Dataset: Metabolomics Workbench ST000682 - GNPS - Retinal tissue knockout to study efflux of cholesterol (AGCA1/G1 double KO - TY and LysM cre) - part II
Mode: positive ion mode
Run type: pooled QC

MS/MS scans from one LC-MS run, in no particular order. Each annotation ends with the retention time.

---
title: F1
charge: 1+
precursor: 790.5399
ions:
- [649.5189, 100.0, "C43H69O4+ (loss of C2H8NO4P)"]
- [790.5477, 83.6]
- [605.5510, 26.1, "C39H73O4+ (loss of C6H4NO4P)"]
- [184.0732, 11.3, "C5H15NO4P+"]
- [579.5376, 8.9]
-> The ion is best explained as C45H77NO8P+. Retention 6.3 min.

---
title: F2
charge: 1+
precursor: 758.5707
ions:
- [758.5681, 100.0, "C42H81NO8P+ (precursor)"]
- [184.0725, 42.6, "C5H15NO4P+"]
- [756.1533, 7.7]
- [124.9996, 3.2, "C2H6O4P+"]
- [184.8560, 3.0]
- [720.5598, 2.9]
- [739.5753, 2.7]
- [496.3397, 2.5, "C24H51NO7P+"]
- [185.0652, 2.2]
- [184.9632, 2.1]
- [185.1678, 1.9]
-> Fragments are those of a phosphatidylcholine. Mass fits PC 34:2, C42H80NO8P, as [M+H]+. Retention 6.1 min.

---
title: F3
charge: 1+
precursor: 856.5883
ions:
- [856.5849, 100.0, "C50H83NO8P+ (precursor)"]
- [184.0730, 16.0, "C5H15NO4P+"]
- [832.5920, 12.8]
- [732.5521, 2.1]
- [853.8573, 0.8]
-> phosphatidylcholine; PC 42:9; C50H82NO8P; [M+H]+. Retention 5.9 min.

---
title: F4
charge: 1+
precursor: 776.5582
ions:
- [776.5605, 100.0, "C45H79NO7P+ (precursor)"]
- [635.5411, 68.3, "C43H71O3+ (loss of C2H8NO4P)"]
- [748.5868, 27.9]
- [387.2890, 6.4, "C25H39O3+"]
- [184.0735, 4.9, "C5H15NO4P+"]
- [733.6225, 3.1]
-> Composition C45H79NO7P+; not identified further. Retention 6.7 min.

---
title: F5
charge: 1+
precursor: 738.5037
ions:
- [738.5135, 100.0, "C41H73NO8P+ (precursor)"]
- [369.3515, 89.8, "C27H45+"]
- [597.4866, 79.8, "C39H65O4+ (loss of C2H8NO4P)"]
- [301.1417, 47.1]
- [696.4932, 33.7, "C39H71NO7P+ (loss of C2H2O)"]
- [361.2777, 15.4, "C26H35N+•"]
- [313.2717, 5.9, "C19H37O3+"]
- [336.2279, 5.3, "C16H35NO4P+"]
- [555.4831, 4.9]
- [184.0728, 4.8, "C5H15NO4P+"]
- [679.4429, 4.2]
- [623.4973, 4.0]
-> The ion is best explained as C41H73NO8P+. Retention 6.0 min.

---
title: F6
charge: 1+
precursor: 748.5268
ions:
- [600.5092, 100.0, "C35H71NO4P+ (loss of C8H4O3)"]
- [741.5286, 53.5]
- [359.2578, 33.5, "C23H35O3+"]
- [390.2773, 21.2]
- [607.5071, 17.2, "C41H67O3+ (loss of C2H8NO4P)"]
- [184.0727, 15.3, "C5H15NO4P+"]
- [361.2725, 9.2, "C23H37O3+"]
- [599.5010, 8.8, "C39H67O4+ (loss of C4H8NO3P)"]
- [313.2744, 6.9, "C19H37O3+"]
- [314.2784, 5.9]
- [388.2618, 5.8]
-> Composition C43H75NO7P+; not identified further. Likely class: Glycerophospholipids. Retention 6.3 min.

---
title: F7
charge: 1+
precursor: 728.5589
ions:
- [728.5604, 100.0, "C41H79NO7P+ (precursor)"]
- [339.2891, 43.9, "C21H39O3+"]
- [313.2737, 27.2, "C19H37O3+"]
- [390.2771, 21.3]
- [632.5257, 21.1]
- [587.5411, 14.8, "C39H71O3+ (loss of C2H8NO4P)"]
- [615.4963, 7.6]
- [359.2565, 5.7, "C23H35O3+"]
- [597.4872, 5.3]
- [337.2730, 5.2, "C21H37O3+"]
- [285.2229, 4.5, "C20H29O+"]
- [365.3049, 3.7, "C23H41O3+"]
- [267.2118, 3.4, "C20H27+"]
- [392.2942, 2.9]
-> Likely formula C41H78NO7P ([M+H]+, ion C41H79NO7P+). Likely class: Glycerophospholipids. Retention 7.2 min.

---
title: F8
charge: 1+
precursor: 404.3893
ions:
- [369.3517, 100.0, "C27H45+ (loss of H2O + NH3)"]
- [135.1162, 10.4, "C10H15+"]
- [147.1166, 9.7, "C11H15+"]
- [189.1665, 8.6]
- [149.1282, 7.0]
- [161.1306, 6.7]
- [123.1143, 6.5]
- [203.1783, 6.1, "C15H23+"]
- [175.1458, 5.5]
- [119.0830, 5.4]
- [81.0706, 4.8, "C6H9+"]
- [201.1627, 4.4, "C15H21+"]
-> Composition C27H50NO+; not identified further. Likely class: Steroids and steroid derivatives. Retention 5.9 min.

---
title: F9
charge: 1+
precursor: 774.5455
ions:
- [774.5440, 100.0, "C45H77NO7P+ (precursor)"]
- [385.2749, 52.0, "C25H37O3+"]
- [390.2777, 26.9]
- [633.5250, 16.6, "C43H69O3+ (loss of C2H8NO4P)"]
- [508.2839, 4.0, "C27H43NO6P+"]
- [609.5274, 3.9]
- [750.5426, 2.6]
- [756.5359, 2.4, "C45H75NO6P+ (loss of H2O)"]
-> Composition C45H77NO7P+; not identified further. Likely class: Glycerophospholipids. Retention 6.6 min.

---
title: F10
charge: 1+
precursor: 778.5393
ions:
- [637.5198, 100.0, "C42H69O4+ (loss of C2H8NO4P)"]
- [778.5418, 90.0, "C44H77NO8P+ (precursor)"]
- [760.5865, 29.0]
- [184.0728, 24.2, "C5H15NO4P+"]
- [579.5346, 6.0, "C37H71O4+ (loss of C7H6NO4P)"]
-> Composition C44H77NO8P+; not identified further. Likely class: Glycerophospholipids. Retention 6.6 min.

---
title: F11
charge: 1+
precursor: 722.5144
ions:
- [722.5135, 100.0, "C41H73NO7P+ (precursor)"]
- [359.2584, 46.9, "C23H35O3+"]
- [364.2615, 28.1]
- [581.4935, 17.9, "C39H65O3+ (loss of C2H8NO4P)"]
- [692.5601, 6.9]
- [482.2670, 4.9, "C25H41NO6P+"]
- [623.5033, 3.1, "C41H67O4+ (loss of H6NO3P)"]
- [184.0729, 3.1, "C5H15NO4P+"]
- [704.4993, 2.4, "C41H71NO6P+ (loss of H2O)"]
- [279.2687, 2.3, "C19H35O+"]
- [266.2836, 2.1, "C18H36N+"]
-> Composition C41H73NO7P+; not identified further. Likely class: Glycerophospholipids. Retention 6.2 min.

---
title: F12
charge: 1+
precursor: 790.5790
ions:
- [184.0732, 100.0, "C5H15NO4P+"]
- [782.5732, 86.1]
- [649.5193, 11.0]
- [732.5546, 9.9]
-> Lipid: PC O-38:7 (C46H80NO7P, [M+H]+). Retention 6.2 min.

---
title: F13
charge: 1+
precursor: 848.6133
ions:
- [848.6178, 100.0, "C49H87NO8P+ (precursor)"]
- [818.5810, 21.4, "C48H83O8P+•"]
- [677.5517, 19.5]
- [184.0732, 17.6, "C5H15NO4P+"]
- [760.5823, 5.2]
- [766.5765, 1.1, "C44H81NO7P+ (loss of C5H6O)"]
-> Level 4: C49H87NO8P+. Retention 6.9 min.

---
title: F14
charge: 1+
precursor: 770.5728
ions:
- [629.5502, 100.0, "C41H73O4+ (loss of C2H8NO4P)"]
- [770.5721, 88.5, "C43H81NO8P+ (precursor)"]
- [766.6125, 18.8]
- [574.5175, 10.1, "C37H68NO3+ (loss of C6H13O5P)"]
- [610.5904, 5.0, "C42H76NO+ (loss of CH5O7P)"]
-> Lipid: PE 38:3 (C43H80NO8P, [M+H]+). Retention 7.1 min.

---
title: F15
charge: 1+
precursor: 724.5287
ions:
- [724.5286, 100.0, "C41H75NO7P+ (precursor)"]
- [361.2746, 72.8, "C23H37O3+"]
- [364.2619, 45.8]
- [583.5101, 29.3, "C39H67O3+ (loss of C2H8NO4P)"]
- [484.2842, 8.2, "C25H43NO6P+"]
- [706.5178, 4.4, "C41H73NO6P+ (loss of H2O)"]
- [279.2687, 4.1, "C19H35O+"]
- [203.1800, 4.0, "C15H23+"]
- [266.2849, 3.7, "C18H36N+"]
- [269.2271, 3.3, "C20H29+"]
-> Composition C41H75NO7P+; not identified further. Likely class: Glycerophospholipids. Retention 6.6 min.

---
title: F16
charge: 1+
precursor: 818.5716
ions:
- [818.5787, 100.0, "C47H81NO8P+ (precursor)"]
- [677.5510, 80.2, "C45H73O4+ (loss of C2H8NO4P)"]
- [760.5865, 20.0]
- [744.5930, 15.5]
- [184.0733, 13.6, "C5H15NO4P+"]
- [603.5322, 5.4, "C39H71O4+"]
-> Precursor ion composition C47H81NO8P+; no structure assigned. Retention 6.9 min.

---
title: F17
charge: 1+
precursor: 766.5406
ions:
- [625.5186, 100.0, "C41H69O4+ (loss of C2H8NO4P)"]
- [184.0728, 24.0, "C5H15NO4P+"]
- [339.2899, 10.4, "C21H39O3+"]
- [753.5706, 7.1]
-> Composition C43H77NO8P+; not identified further. Likely class: Glycerophospholipids. Retention 6.5 min.

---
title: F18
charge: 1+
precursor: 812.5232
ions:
- [812.5233, 100.0, "C47H75NO8P+ (precursor)"]
- [671.5026, 79.1, "C45H67O4+ (loss of C2H8NO4P)"]
- [739.5307, 20.3, "C45H74NO5P+•"]
- [627.5323, 10.4, "C41H71O4+ (loss of C6H4NO4P)"]
- [598.4913, 7.7]
- [738.5211, 5.7, "C45H73NO5P+ (loss of C2H2O3)"]
- [385.2722, 5.4]
-> phosphatidylethanolamine; PE 42:10; C47H74NO8P; [M+H]+. Sum composition; the individual chains are not resolved. Retention 5.8 min.

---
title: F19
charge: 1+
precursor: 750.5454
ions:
- [750.5447, 100.0, "C43H77NO7P+ (precursor)"]
- [361.2737, 36.1, "C23H37O3+"]
- [390.2772, 24.3]
- [609.5243, 18.9, "C41H69O3+ (loss of C2H8NO4P)"]
- [387.2893, 8.2, "C25H39O3+"]
- [710.5938, 3.9]
- [484.2816, 3.9, "C25H43NO6P+"]
- [364.2610, 3.1]
- [728.5872, 2.9]
- [184.0726, 2.7, "C5H15NO4P+"]
- [577.5192, 2.3, "C37H69O4+ (loss of C6H8NO3P)"]
- [732.5327, 2.2, "C43H75NO6P+ (loss of H2O)"]
- [203.1788, 1.7, "C15H23+"]
- [548.5406, 1.6, "C36H70NO2+"]
-> Composition C43H77NO7P+; not identified further. Likely class: Glycerophospholipids. Retention 6.8 min.

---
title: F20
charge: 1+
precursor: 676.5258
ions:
- [676.5289, 100.0, "C37H75NO7P+ (precursor)"]
- [313.2742, 51.4, "C19H37O3+"]
- [586.5151, 31.2]
- [364.2613, 25.4]
- [535.5071, 15.4]
- [285.2425, 7.4, "C17H33O3+"]
- [392.2921, 4.6, "C20H43NO4P+"]
- [436.2838, 2.9]
- [279.2683, 2.3]
-> Level 3: C37H74NO7P | [M+H]+ | PE O-32:1 or isomer. Retention 7.0 min.

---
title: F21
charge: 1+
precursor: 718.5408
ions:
- [577.5181, 100.0, "C37H69O4+ (loss of C2H8NO4P)"]
- [718.5448, 61.6, "C39H77NO8P+ (precursor)"]
- [184.0731, 10.4, "C5H15NO4P+"]
-> Precursor ion composition C39H77NO8P+; no structure assigned. Retention 6.7 min.

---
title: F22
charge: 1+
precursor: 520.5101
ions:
- [520.5089, 100.0, "C34H66NO2+ (precursor)"]
- [264.2680, 81.6, "C18H34N+"]
- [282.2795, 10.5, "C18H36NO+"]
- [502.4980, 9.3, "C34H64NO+ (loss of H2O)"]
- [252.2676, 7.8, "C17H34N+"]
-> Composition C34H66NO2+; not identified further. Retention 6.8 min.
